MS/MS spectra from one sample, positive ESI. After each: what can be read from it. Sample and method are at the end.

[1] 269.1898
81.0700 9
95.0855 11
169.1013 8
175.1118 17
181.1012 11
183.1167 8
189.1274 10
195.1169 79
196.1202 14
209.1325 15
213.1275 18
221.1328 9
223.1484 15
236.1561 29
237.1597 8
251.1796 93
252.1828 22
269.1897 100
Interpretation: Ion formula C19H25O+; adduct and structure open. Estimated probability 1.00. It comes off at 240 s.
Annotated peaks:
m/z 81.0700 C6H9+
m/z 95.0855 C7H11+
m/z 169.1013 C13H13+
m/z 175.1118 C12H15O+
m/z 181.1012 C14H13+
m/z 183.1167 C14H15+
m/z 189.1274 C13H17O+
m/z 195.1169 C15H15+
m/z 209.1325 C16H17+
m/z 213.1275 C15H17O+
m/z 221.1328 C17H17+
m/z 223.1484 C17H19+
m/z 236.1561 C18H20+•
m/z 251.1796 C19H23+
m/z 269.1897 C19H25O+ precursor

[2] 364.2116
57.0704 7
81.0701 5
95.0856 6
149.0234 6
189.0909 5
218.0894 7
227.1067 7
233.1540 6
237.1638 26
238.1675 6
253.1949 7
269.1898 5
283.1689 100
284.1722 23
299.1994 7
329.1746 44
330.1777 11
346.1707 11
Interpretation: C20H30NO5+; most likely C20H26O5 as [M+NH4]+. No structure assigned. Likely class: Prenol lipids. Estimated probability 0.95. It comes off at 240 s.
Chance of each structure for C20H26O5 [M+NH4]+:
CC(C(=O)O)c1ccc2c(c1)C(O)CC1C(C)(C(=O)O)CCCC21C (in silico) (0.08)
CC(CO)c1ccc2c(c1)C(=O)CC1C(C)(C(=O)O)CCC(O)C21C (0.05)
other (0.87)
Annotated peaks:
m/z 57.0704 C4H9+
m/z 81.0701 C6H9+
m/z 95.0856 C7H11+
m/z 149.0234 C8H5O3+
m/z 189.0909 C12H13O2+
m/z 233.1540 C15H21O2+
m/z 237.1638 C18H21+
m/z 253.1949 C19H25+
m/z 269.1898 C19H25O+
m/z 283.1689 C19H23O2+
m/z 329.1746 C20H25O4+

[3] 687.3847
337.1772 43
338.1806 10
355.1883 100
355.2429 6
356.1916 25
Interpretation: Ion formula C40H56NaO8+; adduct and structure open. Estimated probability 0.96. It comes off at 240 s.
Annotated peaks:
m/z 337.1772 C20H26NaO3+
m/z 355.2429 C27H31+

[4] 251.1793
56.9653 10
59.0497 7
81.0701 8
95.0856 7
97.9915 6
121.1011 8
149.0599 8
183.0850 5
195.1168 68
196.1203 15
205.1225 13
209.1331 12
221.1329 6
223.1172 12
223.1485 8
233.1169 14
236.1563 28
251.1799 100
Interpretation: Ion formula C19H23+; adduct and structure open. Estimated probability 0.95. It comes off at 241 s.
Annotated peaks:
m/z 81.0701 C6H9+
m/z 95.0856 C7H11+
m/z 121.1011 C9H13+
m/z 195.1168 C15H15+
m/z 209.1331 C16H17+
m/z 221.1329 C17H17+
m/z 223.1485 C17H19+
m/z 236.1563 C18H20+•
m/z 251.1799 C19H23+ precursor

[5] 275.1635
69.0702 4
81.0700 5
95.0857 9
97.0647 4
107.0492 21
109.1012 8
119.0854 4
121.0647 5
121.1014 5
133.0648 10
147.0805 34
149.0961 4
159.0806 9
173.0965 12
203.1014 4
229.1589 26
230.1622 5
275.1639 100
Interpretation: C17H23O3+; most likely C17H22O3 as [M+H]+. No structure assigned. Likely class: Prenol lipids. Estimated probability 0.96. It comes off at 241 s.
Chance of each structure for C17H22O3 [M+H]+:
Podocarpic acid, CC1(C(=O)O)CCCC2(C)c3cc(O)ccc3CCC12 (0.30)
CC1(C(=O)O)CCCC2(C)C3C=CC(=O)C=C3CCC12 (in silico) (0.03)
other (0.67)
Annotated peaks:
m/z 69.0702 C5H9+
m/z 81.0700 C6H9+
m/z 95.0857 C7H11+
m/z 97.0647 C6H9O+
m/z 107.0492 C7H7O+
m/z 109.1012 C8H13+
m/z 119.0854 C9H11+
m/z 121.0647 C8H9O+
m/z 121.1014 C9H13+
m/z 133.0648 C9H9O+
m/z 147.0805 C10H11O+
m/z 149.0961 C10H13O+
m/z 159.0806 C11H11O+
m/z 173.0965 C12H13O+
m/z 229.1589 C16H21O+
m/z 275.1639 C17H23O3+ precursor

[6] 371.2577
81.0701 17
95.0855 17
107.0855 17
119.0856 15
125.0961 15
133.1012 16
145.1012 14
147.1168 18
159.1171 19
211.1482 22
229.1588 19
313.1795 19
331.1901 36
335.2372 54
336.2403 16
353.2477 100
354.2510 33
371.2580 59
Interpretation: Ion formula C24H35O3+; adduct and structure open. Likely class: Steroids and steroid derivatives. May be an in-source fragment. Estimated probability 1.00. It comes off at 241 s.
Annotated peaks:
m/z 81.0701 C6H9+
m/z 95.0855 C7H11+
m/z 107.0855 C8H11+
m/z 119.0856 C9H11+
m/z 125.0961 C8H13O+
m/z 133.1012 C10H13+
m/z 145.1012 C11H13+
m/z 147.1168 C11H15+
m/z 159.1171 C12H15+
m/z 211.1482 C16H19+
m/z 229.1588 C16H21O+
m/z 313.1795 C20H25O3+
m/z 335.2372 C24H31O+
m/z 353.2477 C24H33O2+
m/z 371.2580 C24H35O3+ precursor

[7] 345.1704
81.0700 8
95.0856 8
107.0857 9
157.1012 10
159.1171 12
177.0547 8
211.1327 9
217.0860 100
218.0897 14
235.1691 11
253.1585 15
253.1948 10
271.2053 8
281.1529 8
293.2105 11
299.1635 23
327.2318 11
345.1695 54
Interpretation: C20H25O5+; most likely C20H24O5 as [M+H]+. No structure assigned. Estimated probability 0.91. It comes off at 241 s.
Annotated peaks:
m/z 81.0700 C6H9+
m/z 95.0856 C7H11+
m/z 107.0857 C8H11+
m/z 157.1012 C12H13+
m/z 159.1171 C12H15+
m/z 177.0547 C10H9O3+
m/z 211.1327 C12H19O3+
m/z 217.0860 C13H13O3+
m/z 253.1585 C18H21O+
m/z 281.1529 C19H21O2+
m/z 299.1635 C19H23O3+
m/z 345.1695 C20H25O5+ precursor

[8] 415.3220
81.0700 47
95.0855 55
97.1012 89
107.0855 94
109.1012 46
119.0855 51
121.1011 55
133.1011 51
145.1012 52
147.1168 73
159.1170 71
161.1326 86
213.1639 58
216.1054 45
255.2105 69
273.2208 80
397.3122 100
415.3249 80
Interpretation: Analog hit: cholestan-6-oxo-3,5-diol (LMST01010126) | CC(C)CCCC(C)C1CCC2C3CC(=O)C4(O)CC(O)CCC4(C)C3CCC12C | [M+H-H2O]+ | delta +13.9793 | +O -H2. (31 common, 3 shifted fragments) That gives C27H43O3+. The link is tentative. It comes off at 242 s.
Annotated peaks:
m/z 81.0700 C6H9+
m/z 95.0855 C7H11+
m/z 97.1012 C7H13+
m/z 107.0855 C8H11+
m/z 109.1012 C8H13+
m/z 119.0855 C9H11+
m/z 121.1011 C9H13+
m/z 133.1011 C10H13+
m/z 145.1012 C11H13+
m/z 147.1168 C11H15+
m/z 159.1170 C12H15+
m/z 161.1326 C12H17+
m/z 213.1639 C16H21+
m/z 397.3122 C27H41O2+
m/z 415.3249 C27H43O3+ precursor

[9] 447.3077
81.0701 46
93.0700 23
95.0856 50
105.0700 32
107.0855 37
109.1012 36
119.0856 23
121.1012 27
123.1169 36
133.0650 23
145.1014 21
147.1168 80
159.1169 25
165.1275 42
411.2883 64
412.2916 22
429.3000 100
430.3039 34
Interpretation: Ion formula C27H43O5+; adduct and structure open. Estimated probability 0.93. It comes off at 242 s.
Annotated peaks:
m/z 81.0701 C6H9+
m/z 93.0700 C7H9+
m/z 95.0856 C7H11+
m/z 105.0700 C8H9+
m/z 107.0855 C8H11+
m/z 109.1012 C8H13+
m/z 119.0856 C9H11+
m/z 121.1012 C9H13+
m/z 123.1169 C9H15+
m/z 133.0650 C9H9O+
m/z 145.1014 C11H13+
m/z 147.1168 C11H15+
m/z 159.1169 C12H15+
m/z 165.1275 C11H17O+
m/z 411.2883 C27H39O3+
m/z 429.3000 C27H41O4+

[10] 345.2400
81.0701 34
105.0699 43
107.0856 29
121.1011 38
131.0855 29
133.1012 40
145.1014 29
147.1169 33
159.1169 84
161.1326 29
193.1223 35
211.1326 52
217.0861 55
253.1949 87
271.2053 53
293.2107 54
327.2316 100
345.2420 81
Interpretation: Ion formula C22H33O3+; adduct and structure open. Estimated probability 1.00. It comes off at 242 s.
Chance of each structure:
Dinorhyocholic acid, CC(C(=O)O)C1CCC2C3C(O)C(O)C4CC(O)CCC4(C)C3CCC12C as [M+H-2H2O]+ (0.17)
CC1C(=O)OC2CC3C4CCC5CC6OC6CC5(C)C4CCC3(C)C21 as [M+H]+ (0.09)
CC1C(=O)OC2CC3C4CCC5CC(O)C(O)CC5(C)C4CCC3(C)C21 as [M+H-H2O]+ (0.07)
CC(C(=O)O)C1CCC2C3CC(=O)C45CC4CCC5(C)C3CCC12C as [M+H]+ (0.04)
CC1C(=O)OC2CC3C4CCC5CC(=O)CCC5(C)C4CCC3(C)C21 as [M+H]+ (0.04)
other (0.59)
Annotated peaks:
m/z 81.0701 C6H9+
m/z 105.0699 C8H9+
m/z 107.0856 C8H11+
m/z 121.1011 C9H13+
m/z 131.0855 C10H11+
m/z 133.1012 C10H13+
m/z 145.1014 C11H13+
m/z 147.1169 C11H15+
m/z 159.1169 C12H15+
m/z 161.1326 C12H17+
m/z 193.1223 C12H17O2+
m/z 211.1326 C12H19O3+
m/z 217.0861 C13H13O3+
m/z 253.1949 C19H25+
m/z 271.2053 C19H27O+
m/z 293.2107 C18H29O3+
m/z 327.2316 C22H31O2+
m/z 345.2420 C22H33O3+ precursor

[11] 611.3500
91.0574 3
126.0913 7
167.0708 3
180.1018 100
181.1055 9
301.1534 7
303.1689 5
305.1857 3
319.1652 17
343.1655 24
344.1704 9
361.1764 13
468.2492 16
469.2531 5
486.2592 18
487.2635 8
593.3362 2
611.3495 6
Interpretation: Not annotated. It comes off at 243 s.

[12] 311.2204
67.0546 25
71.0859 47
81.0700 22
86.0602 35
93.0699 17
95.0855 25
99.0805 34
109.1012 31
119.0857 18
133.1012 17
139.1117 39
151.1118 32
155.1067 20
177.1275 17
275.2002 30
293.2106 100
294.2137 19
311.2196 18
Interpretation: Ion formula C18H31O4+; adduct and structure open. Estimated probability 1.00. It comes off at 244 s.
Annotated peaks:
m/z 67.0546 C5H7+
m/z 71.0859 C5H11+
m/z 81.0700 C6H9+
m/z 93.0699 C7H9+
m/z 95.0855 C7H11+
m/z 99.0805 C6H11O+
m/z 109.1012 C8H13+
m/z 119.0857 C9H11+
m/z 133.1012 C10H13+
m/z 139.1117 C9H15O+
m/z 151.1118 C10H15O+
m/z 155.1067 C9H15O2+
m/z 177.1275 C12H17O+
m/z 275.2002 C18H27O2+
m/z 293.2106 C18H29O3+
m/z 311.2196 C18H31O4+ precursor

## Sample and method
Species: Rattus norvegicus
MS platform: Q Exactive
Sample: material: feces
Title: ONR RatStudy
Accession: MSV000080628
